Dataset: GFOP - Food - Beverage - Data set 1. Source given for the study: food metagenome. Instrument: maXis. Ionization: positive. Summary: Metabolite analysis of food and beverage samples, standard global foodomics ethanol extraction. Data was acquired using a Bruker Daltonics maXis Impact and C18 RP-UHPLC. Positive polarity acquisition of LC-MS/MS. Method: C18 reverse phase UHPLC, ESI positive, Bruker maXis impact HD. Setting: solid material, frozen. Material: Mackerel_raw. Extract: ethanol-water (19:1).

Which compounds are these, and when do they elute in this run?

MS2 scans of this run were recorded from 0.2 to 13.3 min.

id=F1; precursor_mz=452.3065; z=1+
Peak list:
110.070 25 [C5H8N3+] | 112.086 4 [C5H10N3+] | 129.090 3 [C7H13O2+] | 156.074 33 [C6H10N3O2+] | 157.074 4 [C10H9N2+] | 184.069 5 [C7H10N3O3+] | 406.302 25 [C23H40N3O3+ loss of CH2O2] | 407.301 12 | 408.311 5 | 449.245 3
452.307 100 [C24H42N3O5+ (precursor)]
Interpretation: Ion C24H42N3O5+, likely [M+H]+ of C24H41N3O5; structure open. Class: Carboxylic acids and derivatives. Retention time: 5.00 min.
Possible structures for C24H41N3O5 [M+H]+ (probability): 0.12 O=C(O)CCCCCCCCCCCCCCCCC(=O)NC(Cc1cnc[nH]1)C(=O)O (in silico) | 0.04 O=C(CCCCCCCC1OC1CCCCCCCCO)NC(Cc1cnc[nH]1)C(=O)O (in silico) | 0.84 not listed

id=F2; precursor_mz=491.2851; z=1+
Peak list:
70.066 9 [C4H8N+] | 72.081 4 [C4H10N+] | 84.081 6 [C5H10N+] | 86.096 22 [C5H12N+] | 110.071 12 [C5H8N3+] | 116.070 45 [C5H10NO2+] | 117.075 5 | 120.081 9 [C8H10N+] | 129.102 24 [C6H13N2O+] | 130.086 4 [C6H12NO2+]
136.075 100 [C8H10NO+] | 137.079 11 | 141.101 6 [C7H13N2O+] | 157.095 9 [C7H13N2O2+] | 169.097 7 [C8H13N2O2+] | 169.132 8 [C9H17N2O+] | 171.111 4 | 175.117 4 | 183.149 7 [C10H19N2O+] | 184.072 4
185.091 8 [C8H13N2O3+] | 185.165 50 [C10H21N2O+] | 186.126 4 | 186.167 6 | 187.105 6 [C8H15N2O3+] | 197.128 4 [C10H17N2O2+] | 199.107 5 [C9H15N2O3+] | 201.122 7 [C9H17N2O3+] | 211.141 4 [C11H19N2O2+] | 213.159 31 [C11H21N2O2+]
227.105 4 [C15H15O2+] | 235.144 7 | 262.105 4 | 263.137 7 [C14H19N2O3+] | 279.133 42 [C14H19N2O4+] | 280.137 7
Interpretation: Ion C25H39N4O6+, likely [M+H]+ of C25H38N4O6; structure open. Class: Polypeptides. Retention time: 3.55 min.
Possible structures for C25H38N4O6 [M+H]+ (probability): 0.08 CC(C)CC(N)C(=O)NC(C(=O)NC(Cc1ccc(O)cc1)C(=O)N1CCCC1C(=O)O)C(C)C (in silico) | 0.03 CCC(C)C(N)C(=O)NC(C(=O)NC(Cc1ccc(O)cc1)C(=O)N1CCCC1C(=O)O)C(C)C (in silico) | 0.89 not listed

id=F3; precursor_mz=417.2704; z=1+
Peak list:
70.065 6 [C4H8N+] | 72.081 14 [C4H10N+] | 84.081 8 [C5H10N+] | 86.096 11 [C5H12N+] | 110.071 10 [C5H8N3+] | 114.091 6 [C6H12NO+] | 116.069 2 | 120.078 6 [C8H10N+] | 129.101 9 [C6H13N2O+] | 132.100 7 [C6H14NO2+]
136.076 8 [C8H10NO+] | 141.100 2 | 143.118 2 | 147.110 2 | 155.079 3 | 156.077 5 | 159.112 100 [C7H15N2O2+] | 160.115 10 | 171.148 5 [C9H19N2O+] | 173.125 2
181.105 3 | 184.071 2 | 187.106 29 [C8H15N2O3+] | 187.138 3 | 188.110 6 | 201.122 4 | 215.137 3 | 226.152 3 | 231.170 13 [C11H23N2O3+] | 286.174 2
Interpretation: Ion C19H37N4O6+, likely [M+H]+ of C19H36N4O6; structure open. Retention time: 3.55 min.
Possible structures for C19H36N4O6 [M+H]+ (probability): 0.08 CC(C)CC(NC(=O)C(NC(=O)C(NC(=O)C(N)CO)C(C)C)C(C)C)C(=O)O (in silico) | 0.04 CCC(C)C(NC(=O)C(NC(=O)C(NC(=O)C(N)CO)C(C)C)C(C)C)C(=O)O (in silico) | 0.88 not listed

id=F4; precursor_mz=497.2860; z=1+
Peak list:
107.084 10 [C8H11+] | 109.099 7 [C8H13+] | 121.100 9 [C9H13+] | 126.019 27 | 133.100 9 [C10H13+] | 135.114 8 [C10H15+] | 145.099 15 [C11H13+] | 147.114 15 [C11H15+] | 149.129 8 | 159.113 16
161.130 14 [C12H17+] | 173.130 9 [C13H17+] | 175.145 12 [C13H19+] | 177.124 7 [C12H17O+] | 185.131 7 [C14H17+] | 189.163 9 [C14H21+] | 199.146 7 [C15H19+] | 201.161 33 [C15H21+] | 208.060 18 | 213.160 7 [C16H21+]
215.178 23 [C16H23+] | 227.178 8 [C17H23+] | 231.172 7 [C16H23O+] | 253.193 9 [C19H25+] | 255.207 7 [C19H27+] | 291.226 13 [C19H31O2+] | 302.138 6 | 305.244 7 [C20H33O2+] | 321.254 10 [C24H33+] | 339.262 26 [C24H35O+]
399.321 100 [C27H43O2+ loss of H2O4S] | 400.325 29 | 417.332 65 [C27H45O3+ loss of SO3] | 418.335 21 | 464.278 68 | 465.278 12
Interpretation: [M+H-2H2O]+ of C27H48O8S: 5b-Cyprinol sulfate, CC(CCCC(CO)COS(=O)(=O)O)C1CCC2C3C(O)CC4CC(O)CCC4(C)C3CC(O)C12C, or an isomer much like it. Class: Steroids and steroid derivatives. Retention time: 5.38 min.
Possible structures for C27H48O8S [M+H-2H2O]+ (probability): 0.28 5b-Cyprinol sulfate, CC(CCCC(CO)COS(=O)(=O)O)C1CCC2C3C(O)CC4CC(O)CCC4(C)C3CC(O)C12C | 0.72 not listed

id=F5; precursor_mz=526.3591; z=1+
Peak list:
72.081 5 [C4H10N+] | 86.097 7 [C5H12N+] | 110.071 3 | 116.070 13 [C5H10NO2+] | 120.081 8 [C8H10N+] | 129.102 7 [C6H13N2O+] | 136.075 2 | 156.076 2 | 171.148 44 [C9H19N2O+] | 172.153 3
173.126 4 | 185.162 12 [C10H21N2O+] | 186.168 2 | 199.143 100 [C10H19N2O2+] | 200.146 13 | 201.120 2 | 201.149 2 | 213.157 10 [C11H21N2O2+] | 214.163 3 | 215.138 9 [C10H19N2O3+]
217.130 3 | 226.118 2 | 267.206 4 | 312.227 58 [C16H30N3O3+] | 313.233 11 | 383.300 4 | 411.296 7 [C21H39N4O4+]
Interpretation: Ion C26H48N5O6+, likely [M+H]+ of C26H47N5O6; structure open. Retention time: 3.99 min.
Possible structures for C26H47N5O6 [M+H]+ (probability): 0.11 CC(C)CC(NC(=O)C(NC(=O)C(N)C(C)C)C(C)C)C(=O)NC(C(=O)N1CCCC1C(=O)O)C(C)C (in silico) | 0.05 CCC(C)C(NC(=O)C(NC(=O)C(N)C(C)C)C(C)C)C(=O)NC(C(=O)N1CCCC1C(=O)O)C(C)C (in silico) | 0.84 not listed

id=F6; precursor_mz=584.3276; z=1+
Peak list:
86.095 3 | 104.105 14 [C5H14NO+] | 124.998 3 | 184.070 100 [C5H15NO4P+] | 185.075 6 | 258.106 3 | 548.308 2 | 566.316 25 [C30H49NO7P+ loss of H2O] | 567.319 9
Interpretation: Ion C30H51NO8P+, likely [M+H]+ of C30H50NO8P; structure open. Class: Glycerophospholipids. Retention time: 5.84 min.

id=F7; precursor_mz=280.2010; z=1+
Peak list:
95.061 25 [C5H7N2+] | 96.064 3 | 107.059 3 | 110.071 6 [C5H8N3+] | 120.081 4 | 122.083 9 | 142.159 5 [C9H20N+] | 154.160 3 | 207.185 100 [C13H23N2+ loss of C2H3NO2] | 208.188 17
219.186 3 | 234.195 38 [C14H24N3+ loss of CH2O2] | 235.196 9 | 236.212 14 [C14H26N3+ loss of CO2] | 245.161 2 | 280.200 23 [C15H26N3O2+ (precursor)]
Interpretation: Ion C15H26N3O2+, likely [M+H]+ of C15H25N3O2; structure open. Retention time: 3.58 min.
Possible structures for C15H25N3O2 [M+H]+ (probability): 0.18 CCCCCCCCC1NC(C(=O)O)Cc2[nH]cnc21 (in silico) | 0.04 CCCCCCCC1NC(C(=O)O)Cc2c1ncn2C (in silico) | 0.78 not listed

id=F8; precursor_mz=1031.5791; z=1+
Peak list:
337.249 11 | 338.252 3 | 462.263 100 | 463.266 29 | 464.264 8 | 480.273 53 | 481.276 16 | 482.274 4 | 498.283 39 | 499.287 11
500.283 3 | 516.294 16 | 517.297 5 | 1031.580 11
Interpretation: Ion formula C52H91N2O14S2+; adduct and structure open. Class: Steroids and steroid derivatives. Retention time: 4.89 min.

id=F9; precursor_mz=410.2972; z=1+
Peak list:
110.069 42 [C5H8N3+] | 111.071 6 | 126.024 6 | 184.070 8 [C7H10N3O3+] | 289.260 5 [C19H33N2+] | 349.282 5 [C21H37N2O2+ loss of CH3NO2] | 364.292 100 [C21H38N3O2+ loss of CH2O2] | 365.294 23 | 366.311 6 [C21H40N3O2+ loss of CO2] | 410.295 88 [C22H40N3O4+ (precursor)]
Interpretation: Ion C22H40N3O4+, likely [M+H]+ of C22H39N3O4; structure open. Class: Carboxylic acids and derivatives. Retention time: 5.85 min.
Possible structures for C22H39N3O4 [M+H]+ (probability): 0.07 3-hydroxyhexadecanoyl histidine, CCCCCCCCCCCCCC(O)CC(=O)NC(Cc1cnc[nH]1)C(=O)O (in silico) | 0.05 CCCCCCCCCCCCCCC(O)C(=O)NC(Cc1cnc[nH]1)C(=O)O (in silico) | 0.88 not listed

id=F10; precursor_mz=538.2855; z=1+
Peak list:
104.106 22 [C5H14NO+] | 105.110 6 | 119.082 10 | 123.052 11 | 131.081 5 | 133.100 5 [C10H13+] | 135.079 5 | 184.071 100 | 185.073 7 | 476.222 6
479.212 61 [C23H37NaO7P+ loss of C3H9N] | 480.219 18 | 481.215 5 | 536.241 6
Interpretation: Ion formula C26H46NNaO7P+; adduct and structure open. Class: Glycerophospholipids. Retention time: 6.29 min.

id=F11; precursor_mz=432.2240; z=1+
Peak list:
72.081 2 | 84.082 3 | 86.096 14 [C5H12N+] | 110.071 5 [C5H8N3+] | 120.080 17 [C8H10N+] | 129.102 11 [C6H13N2O+] | 130.063 9 [C9H8N+] | 132.081 14 [C9H10N+] | 136.074 3 | 141.100 2
142.067 2 | 143.117 29 [C7H15N2O+] | 144.080 27 [C10H10N+] | 145.081 3 | 158.092 2 | 159.090 100 [C10H11N2+] | 160.093 8 | 170.057 6 | 170.127 2 | 171.113 4 [C8H15N2O2+]
184.073 4 | 185.162 2 | 187.084 3 | 187.107 3 | 201.127 2 | 203.081 4 | 219.148 3 | 245.090 68 [C13H13N2O3+] | 246.094 12 | 262.117 13 [C13H16N3O3+]
263.120 2
Interpretation: Ion C21H30N5O5+, likely [M+H]+ of C21H29N5O5; structure open. Class: Polypeptides. Retention time: 3.78 min.

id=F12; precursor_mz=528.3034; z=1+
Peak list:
104.105 17 [C5H14NO+] | 124.997 4 [C2H6O4P+] | 184.071 100 [C5H15NO4P+] | 185.074 5 | 383.008 4 | 510.301 6 | 528.304 15 [C27H47NO7P+ (precursor)]
Interpretation: [M+H]+ of LPC 19:5, C27H46NO7P (rule-based lipid annotation). Retention time: 6.36 min.

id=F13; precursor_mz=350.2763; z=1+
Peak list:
95.061 18 [C5H7N2+] | 122.079 5 | 184.073 7 [C12H10NO+] | 212.239 5 | 277.260 100 [C18H33N2+ loss of C2H3NO2] | 278.262 15 | 304.271 42 [C19H34N3+ loss of CH2O2] | 305.272 14 | 306.286 12 [C19H36N3+ loss of CO2] | 350.275 54 [C20H36N3O2+ (precursor)]
Interpretation: Ion C20H36N3O2+, likely [M+H]+ of C20H35N3O2; structure open. Retention time: 5.52 min.

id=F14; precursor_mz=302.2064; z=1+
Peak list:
84.082 7 | 86.096 55 [C5H12N+] | 87.100 5 | 110.071 14 [C5H8N3+] | 120.079 26 [C8H10N+] | 129.103 21 [C6H13N2O+] | 130.066 7 | 130.087 8 [C6H12NO2+] | 132.081 7 [C9H10N+] | 141.108 3
142.064 3 | 143.117 100 [C7H15N2O+] | 144.120 9 | 147.113 4 [C6H15N2O2+] | 159.090 13 [C10H11N2+] | 170.056 6 | 171.109 8 | 173.100 4 | 186.113 4 | 187.140 4
234.144 5 [C9H20N3O4+ loss of C5H8] | 246.183 4
Interpretation: Ion C14H28N3O4+, likely [M+H]+ of C14H27N3O4; structure open. Retention time: 3.47 min.

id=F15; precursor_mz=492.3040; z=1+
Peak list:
86.095 3 | 104.106 22 [C5H14NO+] | 110.069 2 | 124.998 13 [C2H6O4P+] | 166.062 2 | 184.071 100 [C5H15NO4P+] | 185.074 7 | 309.236 3 | 437.190 2 | 474.290 3
475.309 2 | 492.303 16 [C24H47NO7P+ (precursor)]
Interpretation: Fragments are those of a lysophosphatidylcholine. Mass fits LPC 16:2, C24H46NO7P, as [M+H]+. Double-bond position and branching are not determined. Retention time: 6.28 min.

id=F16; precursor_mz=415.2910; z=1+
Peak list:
70.066 7 [C4H8N+] | 72.082 7 [C4H10N+] | 84.081 5 [C5H10N+] | 86.097 81 [C5H12N+] | 87.100 5 | 104.054 2 | 110.071 9 [C5H8N3+] | 116.068 3 | 119.047 2 | 120.082 8 [C8H10N+]
129.101 15 [C6H13N2O+] | 130.084 2 | 136.075 8 [C8H10NO+] | 137.076 2 | 141.101 2 | 143.118 2 | 159.088 4 | 159.113 7 [C7H15N2O2+] | 160.113 3 | 173.127 5 [C8H17N2O2+]
185.102 4 | 185.164 100 [C10H21N2O+] | 186.167 13 | 187.106 2 | 197.129 2 | 201.125 4 | 203.138 32 [C9H19N2O3+] | 204.142 5 | 213.158 36 [C11H21N2O2+] | 214.164 6
215.139 5 [C10H19N2O3+] | 223.108 2 | 302.204 2
Interpretation: Ion C20H39N4O5+, likely [M+H]+ of C20H38N4O5; structure open. Class: Polypeptides. Retention time: 3.46 min.

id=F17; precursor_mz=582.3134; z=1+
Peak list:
104.106 20 [C5H14NO+] | 124.998 4 | 184.071 100 | 185.074 4 | 383.324 7 | 441.334 4 | 548.304 3 | 558.009 3 | 566.319 14 | 582.319 15 [C28H50NNaO8P+ (precursor)]
Interpretation: Ion formula C28H50NNaO8P+; adduct and structure open. Class: Glycerophospholipids. Another ion of the same compound would help confirm this. Retention time: 5.96 min.

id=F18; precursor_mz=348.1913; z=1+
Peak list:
70.066 25 [C4H8N+] | 71.069 2 | 86.096 3 | 110.071 8 [C5H8N3+] | 120.080 100 [C8H10N+] | 121.083 8 | 129.103 3 | 142.121 2 | 148.075 2 | 187.144 8 [C9H19N2O2+]
217.133 43 [C13H17N2O+] | 218.134 4 | 245.127 3 | 251.138 17 [C13H19N2O3+ loss of C5H7NO] | 252.141 3 | 304.201 12 [C17H26N3O2+ loss of CO2]
Interpretation: Ion C18H26N3O4+, likely [M+H]+ of C18H25N3O4; structure open. Retention time: 3.51 min.
